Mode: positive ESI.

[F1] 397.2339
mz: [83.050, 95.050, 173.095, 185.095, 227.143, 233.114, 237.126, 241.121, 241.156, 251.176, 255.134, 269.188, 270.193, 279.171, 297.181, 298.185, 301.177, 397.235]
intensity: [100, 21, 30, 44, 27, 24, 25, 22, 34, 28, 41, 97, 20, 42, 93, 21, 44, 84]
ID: Ion formula C25H33O4+; adduct and structure open. Estimated probability 1.00. Observed at 280 s.
Peaks:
  397.235 C25H33O4+ precursor
  301.177 C19H25O3+ (C6H8O lost)
  297.181 C20H25O2+
  279.171 C20H23O+
  269.188 C19H25O+
  241.156 C17H21O+
  241.121 C16H17O2+
  237.126 C17H17O+
  227.143 C16H19O+
  185.095 C13H13O+
  173.095 C12H13O+
  95.050 C6H7O+
  83.050 C5H7O+

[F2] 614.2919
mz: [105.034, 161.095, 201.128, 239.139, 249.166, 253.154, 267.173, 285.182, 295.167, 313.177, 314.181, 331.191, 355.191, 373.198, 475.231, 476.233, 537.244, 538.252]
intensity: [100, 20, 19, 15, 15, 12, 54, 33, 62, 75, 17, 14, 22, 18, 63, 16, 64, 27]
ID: Likely formula C33H40O10 ([M+NH4]+, ion C33H44NO10+). Estimated probability 1.00. Observed at 300 s.
Peaks:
  537.244 C31H37O8+ (C2H7NO2 lost)
  475.231 C26H35O8+
  373.198 C22H29O5+
  355.191 C22H27O4+
  331.191 C20H27O4+
  313.177 C20H25O3+
  295.167 C20H23O2+
  285.182 C19H25O2+
  267.173 C19H23O+
  249.166 C19H21+
  201.128 C14H17O+
  161.095 C11H13O+
  105.034 C7H5O+

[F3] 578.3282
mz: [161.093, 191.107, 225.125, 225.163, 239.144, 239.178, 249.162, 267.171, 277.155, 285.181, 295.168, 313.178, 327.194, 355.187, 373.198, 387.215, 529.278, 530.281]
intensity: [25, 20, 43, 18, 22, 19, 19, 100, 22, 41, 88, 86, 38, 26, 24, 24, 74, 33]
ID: Likely formula C31H44O9 ([M+NH4]+, ion C31H48NO9+). Likely class: Prenol lipids. Estimated probability 0.97. Observed at 301 s.
Peaks:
  529.278 C30H41O8+ (CH7NO lost)
  387.215 C23H31O5+
  373.198 C22H29O5+
  355.187 C22H27O4+
  327.194 C21H27O3+
  313.178 C20H25O3+
  295.168 C20H23O2+
  285.181 C19H25O2+
  277.155 C20H21O+
  267.171 C19H23O+
  249.162 C19H21+
  239.178 C18H23+
  239.144 C17H19O+
  225.163 C17H21+
  225.125 C16H17O+
  191.107 C12H15O2+

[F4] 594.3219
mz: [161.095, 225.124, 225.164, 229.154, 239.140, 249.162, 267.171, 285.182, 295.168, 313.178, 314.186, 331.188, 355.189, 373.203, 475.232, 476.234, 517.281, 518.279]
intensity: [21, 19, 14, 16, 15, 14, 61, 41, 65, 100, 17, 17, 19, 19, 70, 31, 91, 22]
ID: Ion formula C31H48NO10+; adduct and structure open. Estimated probability 1.00. Observed at 313 s.
Peaks:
  518.279 C28H40NO8+ (C3H8O2 lost)
  517.281 C29H41O8+ (C2H7NO2 lost)
  475.232 C26H35O8+
  355.189 C22H27O4+
  331.188 C20H27O4+
  313.178 C20H25O3+
  295.168 C20H23O2+
  285.182 C19H25O2+
  267.171 C19H23O+
  249.162 C19H21+
  239.140 C17H19O+
  225.164 C17H21+
  161.095 C11H13O+

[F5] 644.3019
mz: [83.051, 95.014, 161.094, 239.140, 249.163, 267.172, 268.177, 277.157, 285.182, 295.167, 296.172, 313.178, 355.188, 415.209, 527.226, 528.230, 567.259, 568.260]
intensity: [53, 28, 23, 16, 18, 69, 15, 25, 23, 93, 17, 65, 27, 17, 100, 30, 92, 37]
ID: Likely formula C34H42O11 ([M+NH4]+, ion C34H46NO11+). Estimated probability 0.91. Observed at 314 s.
Peaks:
  567.259 C32H39O9+ (C2H7NO2 lost)
  527.226 C29H35O9+
  415.209 C24H31O6+
  355.188 C22H27O4+
  313.178 C20H25O3+
  295.167 C20H23O2+
  285.182 C19H25O2+
  277.157 C20H21O+
  267.172 C19H23O+
  249.163 C19H21+
  239.140 C17H19O+
  161.094 C11H13O+
  95.014 C5H3O2+
  83.051 C5H7O+

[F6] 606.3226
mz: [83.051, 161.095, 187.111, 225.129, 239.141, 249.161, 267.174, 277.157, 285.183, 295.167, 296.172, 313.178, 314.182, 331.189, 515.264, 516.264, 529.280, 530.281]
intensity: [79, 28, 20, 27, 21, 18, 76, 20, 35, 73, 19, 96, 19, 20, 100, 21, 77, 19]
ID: Likely formula C32H44O10 ([M+NH4]+, ion C32H48NO10+). Estimated probability 0.97. Observed at 317 s.
Peaks:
  529.280 C30H41O8+ (C2H7NO2 lost)
  515.264 C29H39O8+ (C3H9NO2 lost)
  331.189 C20H27O4+
  313.178 C20H25O3+
  295.167 C20H23O2+
  285.183 C19H25O2+
  277.157 C20H21O+
  267.174 C19H23O+
  249.161 C19H21+
  239.141 C17H19O+
  225.129 C16H17O+
  187.111 C13H15O+
  161.095 C11H13O+
  83.051 C5H7O+

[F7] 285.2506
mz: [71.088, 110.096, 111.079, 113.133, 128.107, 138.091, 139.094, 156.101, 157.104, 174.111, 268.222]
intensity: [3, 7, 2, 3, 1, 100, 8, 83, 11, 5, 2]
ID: Likely formula C16H29NO2 ([M+NH4]+, ion C16H33N2O2+). Estimated probability 0.94. Observed at 335 s.
Peaks:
  156.101 C8H14NO2+
  138.091 C8H12NO+
  110.096 C7H12N+
Candidates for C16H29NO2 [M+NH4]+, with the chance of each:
  CCCCCCCCOC(=O)CCCCCCC#N (in silico) 14%
  CCCCC(CC)COC(=O)CCCCCCC#N (in silico) 5%
  not listed 81%

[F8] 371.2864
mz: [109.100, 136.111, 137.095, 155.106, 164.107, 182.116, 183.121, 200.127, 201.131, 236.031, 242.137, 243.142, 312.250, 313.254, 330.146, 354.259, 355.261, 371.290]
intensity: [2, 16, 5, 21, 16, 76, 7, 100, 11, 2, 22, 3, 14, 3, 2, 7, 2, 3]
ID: Likely formula C20H35NO4 ([M+NH4]+, ion C20H39N2O4+). Estimated probability 0.97. Observed at 342 s.
Peaks:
  371.290 C20H39N2O4+ precursor
  354.259 C20H36NO4+ (NH3 lost)
  312.250 C18H34NO3+ (C2H5NO lost)
  242.137 C12H20NO4+
  200.127 C10H18NO3+
  182.116 C10H16NO2+
  164.107 C10H14NO+
  155.106 C9H15O2+
  137.095 C9H13O+
  136.111 C9H14N+

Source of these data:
Source given for the study: eudicotyledons
Mass spectrometer: Maxis II q-TOF
Study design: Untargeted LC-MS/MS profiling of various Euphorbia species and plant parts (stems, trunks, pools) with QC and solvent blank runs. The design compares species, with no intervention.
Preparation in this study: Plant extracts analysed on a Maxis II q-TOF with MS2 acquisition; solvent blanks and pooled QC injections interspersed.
Material: stem
Study: Various plant parts
Keywords: Euphorbia, LC-MS
Repository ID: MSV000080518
